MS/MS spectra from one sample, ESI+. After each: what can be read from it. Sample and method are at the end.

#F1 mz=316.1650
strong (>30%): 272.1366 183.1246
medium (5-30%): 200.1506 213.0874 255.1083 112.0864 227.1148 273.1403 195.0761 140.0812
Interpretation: C17H22N3O3+ fits the precursor and fragments; [M+H]+ of C17H21N3O3. Structure not assigned. It comes off at 3.0 min.
Peak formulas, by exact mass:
m/z 272.1366 C15H18N3O2+ (loss of C2H4O)
m/z 227.1148 C14H15N2O+ (loss of C3H7NO2)
m/z 195.0761 C9H11N2O3+
m/z 140.0812 C6H10N3O+
m/z 112.0864 C5H10N3+

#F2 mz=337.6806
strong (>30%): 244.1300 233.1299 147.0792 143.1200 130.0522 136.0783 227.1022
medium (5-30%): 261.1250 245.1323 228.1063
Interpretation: Unknown. It comes off at 3.0 min.

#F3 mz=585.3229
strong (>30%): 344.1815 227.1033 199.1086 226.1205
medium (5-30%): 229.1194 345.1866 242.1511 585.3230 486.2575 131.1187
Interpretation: Likely formula C26H44N6O9 ([M+H]+, ion C26H45N6O9+). It comes off at 3.0 min.
Peak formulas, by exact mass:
m/z 585.3230 C26H45N6O9+ precursor
m/z 226.1205 C15H16NO+

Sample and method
Source: Staphylococcus aureus
Mass spectrometer: impact
Strain: D712
Medium: RPMI + 10% LB
Time: 1.50 h
Method: positive polarity, MS2
Title: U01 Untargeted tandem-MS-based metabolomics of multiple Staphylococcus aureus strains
